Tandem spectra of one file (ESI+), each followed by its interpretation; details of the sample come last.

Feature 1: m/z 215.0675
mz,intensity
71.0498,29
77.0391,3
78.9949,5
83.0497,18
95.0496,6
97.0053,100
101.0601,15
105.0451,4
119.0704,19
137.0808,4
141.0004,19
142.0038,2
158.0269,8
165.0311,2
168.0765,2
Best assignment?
Ion C6H16O6P+, likely [M+H]+ of C6H15O6P; structure open. Class: Organic phosphonic acids and derivatives. Eluted at 38 s.
Structure candidates for C6H15O6P [M+H]+, most likely first: CP(=O)(O)OCC(CO)(CO)CO (in silico) 0.19; CC(O)(CO)C(O)COP(C)(=O)O 0.03; something else 0.78
Annotated peaks: 119.0704 C5H11O3+; 101.0601 C5H9O2+; 97.0053 CH6O3P+; 95.0496 C6H7O+; 83.0497 C5H7O+; 71.0498 C4H7O+

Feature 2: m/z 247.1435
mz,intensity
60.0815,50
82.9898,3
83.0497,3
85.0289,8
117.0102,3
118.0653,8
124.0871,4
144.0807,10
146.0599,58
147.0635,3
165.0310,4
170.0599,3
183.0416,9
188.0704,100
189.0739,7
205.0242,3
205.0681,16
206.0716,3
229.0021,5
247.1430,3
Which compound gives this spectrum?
[M+H]+ of Hypaphorine (C14H18N2O2); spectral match. C[N+](C)(C)C(Cc1c[nH]c2ccccc12)C(=O)[O-]. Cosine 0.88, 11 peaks. Eluted at 40 s.
Annotated peaks: 247.1430 precursor; 188.0704 C11H10NO2+; 170.0599 C11H8NO+; 146.0599 C9H8NO+; 144.0807 C10H10N+; 118.0653 C8H8N+ from *c1c[nH]c2ccccc12; 60.0815 C3H10N+ protonated trimethylamine

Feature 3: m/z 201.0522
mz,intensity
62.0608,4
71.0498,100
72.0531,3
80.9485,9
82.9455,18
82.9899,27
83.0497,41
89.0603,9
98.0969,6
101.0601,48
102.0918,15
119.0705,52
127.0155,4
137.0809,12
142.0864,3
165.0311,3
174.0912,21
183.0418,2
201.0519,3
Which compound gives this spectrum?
Composition C5H14O6P+; not identified further. Eluted at 42 s.
Annotated peaks: 201.0519 precursor; 127.0155 C2H8O4P+; 119.0705 C5H11O3+; 101.0601 C5H9O2+; 89.0603 C4H9O2+; 83.0497 C5H7O+; 82.9899 H4O3P+; 71.0498 C4H7O+

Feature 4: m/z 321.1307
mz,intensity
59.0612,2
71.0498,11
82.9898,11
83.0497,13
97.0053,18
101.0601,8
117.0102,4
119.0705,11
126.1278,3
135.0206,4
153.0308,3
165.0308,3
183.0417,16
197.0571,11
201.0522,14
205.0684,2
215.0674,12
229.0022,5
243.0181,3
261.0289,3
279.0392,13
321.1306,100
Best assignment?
Ion C15H22NaO6+, likely [M+Na]+ of C15H22O6; structure open. This ion alone may not settle the call. Eluted at 43 s.
Annotated peaks: 321.1306 precursor; 215.0674 C11H12NaO3+; 205.0684 C6H14NaO6+; 201.0522 C10H10NaO3+; 119.0705 C5H11O3+; 101.0601 C5H9O2+; 83.0497 C5H7O+; 71.0498 C4H7O+

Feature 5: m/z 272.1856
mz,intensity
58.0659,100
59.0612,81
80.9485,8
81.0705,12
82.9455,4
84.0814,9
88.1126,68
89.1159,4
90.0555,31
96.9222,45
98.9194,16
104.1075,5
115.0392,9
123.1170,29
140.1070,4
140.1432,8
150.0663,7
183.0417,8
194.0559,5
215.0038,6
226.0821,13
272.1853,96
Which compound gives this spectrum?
Ion C14H26NO4+, likely [M+H]+ of C14H25NO4; structure open. Eluted at 43 s.
Structure candidates for C14H25NO4 [M+H]+, most likely first: CC1(C)CC(OC(=O)CCCC(=O)O)CC(C)(C)N1 0.28; COC(=O)CCC(=O)OC1CC(C)(C)NC(C)(C)C1 0.21; something else 0.51
Annotated peaks: 272.1853 precursor; 140.1432 C9H18N+; 123.1170 C9H15+; 115.0392 C5H7O3+; 104.1075 C5H14NO+; 90.0555 C3H8NO2+; 88.1126 C5H14N+; 84.0814 C5H10N+; 81.0705 C6H9+; 58.0659 C3H8N+

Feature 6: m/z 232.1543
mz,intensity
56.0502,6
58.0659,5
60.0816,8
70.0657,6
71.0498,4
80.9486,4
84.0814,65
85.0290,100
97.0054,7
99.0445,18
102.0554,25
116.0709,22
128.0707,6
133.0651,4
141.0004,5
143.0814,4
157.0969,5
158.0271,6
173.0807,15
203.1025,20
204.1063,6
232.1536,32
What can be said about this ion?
CAR 4:0, C11H21NO4, [M+H]+; acylcarnitine by its class-specific fragments. The spectrum gives chain length, not branching or attachment site. Eluted at 44 s.
Annotated peaks: 232.1536 precursor; 173.0807 C8H13O4+; 133.0651 C9H9O+; 128.0707 C6H10NO2+; 116.0709 C5H10NO2+; 102.0554 C4H8NO2+; 99.0445 C5H7O2+; 85.0290 C4H5O2+; 84.0814 C5H10N+; 70.0657 C4H8N+; 60.0816 C3H10N+; 58.0659 C3H8N+; 56.0502 C3H6N+

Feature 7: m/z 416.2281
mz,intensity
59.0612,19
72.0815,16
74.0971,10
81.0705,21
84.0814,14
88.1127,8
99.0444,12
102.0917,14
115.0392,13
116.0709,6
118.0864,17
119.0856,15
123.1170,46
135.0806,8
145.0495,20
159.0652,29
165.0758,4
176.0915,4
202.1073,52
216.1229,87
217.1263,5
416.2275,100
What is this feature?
Ion C20H34NO8+, likely [M+H]+ of C20H33NO8; structure open. Eluted at 46 s.
Annotated peaks: 416.2275 precursor; 216.1229 C10H18NO4+; 202.1073 C9H16NO4+; 176.0915 C7H14NO4+; 165.0758 C6H13O5+; 159.0652 C7H11O4+; 145.0495 C6H9O4+; 135.0806 C9H11O+; 123.1170 C9H15+; 119.0856 C9H11+; 118.0864 C5H12NO2+; 116.0709 C5H10NO2+; 115.0392 C5H7O3+; 102.0917 C5H12NO+; 99.0444 C5H7O2+; 88.1127 C5H14N+; 84.0814 C5H10N+; 81.0705 C6H9+; 74.0971 C4H12N+; 72.0815 C4H10N+

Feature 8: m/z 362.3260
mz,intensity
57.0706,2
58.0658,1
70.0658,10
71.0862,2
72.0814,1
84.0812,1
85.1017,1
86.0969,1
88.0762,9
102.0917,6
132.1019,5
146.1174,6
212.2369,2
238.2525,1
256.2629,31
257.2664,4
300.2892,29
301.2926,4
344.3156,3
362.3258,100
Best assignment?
Composition C20H44NO4+; not identified further. Eluted at 54 s.
Annotated peaks: 362.3258 precursor; 344.3156 C20H42NO3+; 300.2892 C18H38NO2+; 256.2629 C16H34NO+; 212.2369 C14H30N+; 146.1174 C7H16NO2+; 132.1019 C6H14NO2+; 102.0917 C5H12NO+; 88.0762 C4H10NO+; 86.0969 C5H12N+; 71.0862 C5H11+; 70.0658 C4H8N+; 57.0706 C4H9+

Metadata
Species: Homo sapiens
Preparation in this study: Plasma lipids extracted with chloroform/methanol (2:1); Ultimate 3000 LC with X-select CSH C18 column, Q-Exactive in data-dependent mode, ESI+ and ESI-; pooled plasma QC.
Material: plasma
Extract: chloroform/methanol (2:1)
Data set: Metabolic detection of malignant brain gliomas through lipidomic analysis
